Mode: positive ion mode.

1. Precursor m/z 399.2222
INTENSE (over 25%) | 73.029 [C3H5O2+] 89.060 [C4H9O2+] 133.086
MODERATE (5 to 25%) | 177.111 [C8H17O4+]
FAINT (up to 5%) | 87.044 [C4H7O2+] 129.055 [C6H9O3+]
Assignment: Ion C17H35O10+, likely [M+H]+ of C17H34O10; structure open. (p = 0.93). It comes off at 0.1 min.
Ranked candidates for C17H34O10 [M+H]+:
- O=COCCOCCOCCOCCOCCOCCOCCOCCO (in silico): 0.17
- O=C(O)CCOCCOCCOCCOCCOCCOCCOCCO: 0.15
- something else: 0.68

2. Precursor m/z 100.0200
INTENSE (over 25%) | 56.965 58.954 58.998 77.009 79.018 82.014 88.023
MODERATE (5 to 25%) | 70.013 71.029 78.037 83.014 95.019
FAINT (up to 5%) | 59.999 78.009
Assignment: No confident match or formula. It comes off at 0.2 min.

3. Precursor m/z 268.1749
INTENSE (over 25%) | 73.029 [C3H5O2+] 89.060 [C4H9O2+] 133.086
MODERATE (5 to 25%) | 74.032 90.063 195.123 [C8H19O5+] 239.149 [C10H23O6+]
FAINT (up to 5%) | 87.044 107.071 134.090 177.113 [C8H17O4+] 223.118
Assignment: Ion C11H26NO6+, likely [M+NH4]+ of C11H22O6; structure open. (p = 0.99). It comes off at 0.1 min.
Ranked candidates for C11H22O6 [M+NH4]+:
- CCOCCOCCOCCOCCOC=O (in silico): 0.10
- 3-[2-[2-[2-(2-hydroxyethoxy)ethoxy]ethoxy]ethoxy]propanal, O=CCCOCCOCCOCCOCCO: 0.09
- 2-[2-[2-[2-(oxiran-2-ylmethoxy)ethoxy]ethoxy]ethoxy]ethanol, OCCOCCOCCOCCOCC1CO1: 0.04
- something else: 0.77

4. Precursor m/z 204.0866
INTENSE (over 25%) | 60.045 [C2H6NO+] 114.055 [C5H8NO2+] 204.087 [C8H14NO5+ (precursor)]
MODERATE (5 to 25%) | 68.050 [C4H6N+] 73.029 [C3H5O2+] 84.044 [C4H6NO+] 85.028 [C4H5O2+] 96.044 [C5H6NO+] 97.028 [C5H5O2+] 126.055 [C6H8NO2+] 138.055 [C7H8NO2+] 163.940 168.066 [C8H10NO3+] 181.951 186.076 [C8H12NO4+]
FAINT (up to 5%) | 99.044 109.029 110.060 [C6H8NO+] 127.039 128.951 145.049 [C6H9O4+] 146.961 156.065
Assignment: Ion formula C8H14NO5+; adduct and structure open. (p = 0.99). It comes off at 0.1 min.
Ranked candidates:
- CC(=O)NC1C(O)C(O)OC(CO)C1O as [M+H-H2O]+: 0.07
- CC(=O)NC1C(O)C2COC(O2)C1O as [M+H]+: 0.06
- something else: 0.87

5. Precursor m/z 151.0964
INTENSE (over 25%) | 89.060 [C4H9O2+]
MODERATE (5 to 25%) | 99.003 100.024 122.019 128.019 132.066
FAINT (up to 5%) | 73.029 86.060 90.903 92.900 104.071 105.003 107.070
Assignment: Ion C6H15O4+, likely [M+H]+ of C6H14O4; structure open. (p = 0.96). It comes off at 0.1 min.
Ranked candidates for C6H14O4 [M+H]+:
- Triethylene glycol, OCCOCCOCCO: 0.56
- something else: 0.44

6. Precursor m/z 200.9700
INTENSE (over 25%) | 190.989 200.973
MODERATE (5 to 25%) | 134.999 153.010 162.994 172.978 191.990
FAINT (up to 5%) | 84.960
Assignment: Unknown. It comes off at 0.2 min.

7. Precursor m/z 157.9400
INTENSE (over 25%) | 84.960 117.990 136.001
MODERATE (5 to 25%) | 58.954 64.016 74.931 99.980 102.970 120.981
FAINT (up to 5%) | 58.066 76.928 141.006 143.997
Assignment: Unknown. It comes off at 0.3 min.

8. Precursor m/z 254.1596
INTENSE (over 25%) | 87.044 [C4H7O2+]
MODERATE (5 to 25%) | 73.029 [C3H5O2+] 131.070 [C6H11O3+] 213.923 219.123 [C10H19O5+]
FAINT (up to 5%) | 84.960 89.060 [C4H9O2+] 103.039 [C4H7O3+] 151.097 [C6H15O4+] 237.134
Assignment: Ion C10H24NO6+, likely [M+NH4]+ of C10H20O6; structure open. (p = 0.99). It comes off at 0.2 min.
Ranked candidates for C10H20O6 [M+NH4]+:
- O=CCOCCOCCOCCOCCO: 0.15
- 2-[2-[2-(2-hydroxyethoxy)ethoxy]ethoxy]ethyl acetate, CC(=O)OCCOCCOCCOCCO (in silico): 0.03
- something else: 0.82

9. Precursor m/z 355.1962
INTENSE (over 25%) | 73.029 [C3H5O2+] 89.060 [C4H9O2+] 133.086
MODERATE (5 to 25%) | 177.112 [C8H17O4+] 283.175 [C12H27O7+]
FAINT (up to 5%) | 87.044 327.202 [C14H31O8+]
Assignment: Ion C15H31O9+, likely [M+H]+ of C15H30O9; structure open. (p = 0.98). It comes off at 0.1 min.
Ranked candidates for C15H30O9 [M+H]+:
- O=COCCOCCOCCOCCOCCOCCOCCO (in silico): 0.22
- something else: 0.78

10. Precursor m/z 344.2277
INTENSE (over 25%) | 89.060 [C4H9O2+ (*CCOCCO)] 133.086 327.201 [C14H31O8+]
MODERATE (5 to 25%) | 177.112 [C8H17O4+ (*CCOCCOCCOCCO)]
FAINT (up to 5%) | 163.076 [C10H11O2+]
Assignment: heptaethylene glycol, OCCOCCOCCOCCOCCOCCOCCO; C14H30O8, [M+NH4]+. No standard was run. (p = 0.96). It comes off at 0.1 min.
Ranked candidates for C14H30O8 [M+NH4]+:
- heptaethylene glycol, OCCOCCOCCOCCOCCOCCOCCO: 0.96
- something else: 0.04

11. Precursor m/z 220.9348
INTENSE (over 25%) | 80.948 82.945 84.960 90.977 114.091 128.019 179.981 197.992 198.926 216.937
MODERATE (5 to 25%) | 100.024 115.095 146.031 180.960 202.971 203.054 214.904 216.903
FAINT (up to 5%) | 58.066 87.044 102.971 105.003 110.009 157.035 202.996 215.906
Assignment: Unassigned. It comes off at 0.2 min.

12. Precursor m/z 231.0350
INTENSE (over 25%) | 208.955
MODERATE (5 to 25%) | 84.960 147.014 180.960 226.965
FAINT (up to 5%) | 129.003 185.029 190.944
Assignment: Unassigned. It comes off at 0.2 min.

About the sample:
Source given for the study: environmental samples
Acquired on: Q Exactive
Study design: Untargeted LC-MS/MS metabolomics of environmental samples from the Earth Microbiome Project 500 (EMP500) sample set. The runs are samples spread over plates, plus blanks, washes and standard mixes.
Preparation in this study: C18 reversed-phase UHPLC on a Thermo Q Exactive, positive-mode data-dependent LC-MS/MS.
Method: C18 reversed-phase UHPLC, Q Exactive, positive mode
Title: EMP 500 Metabolomics
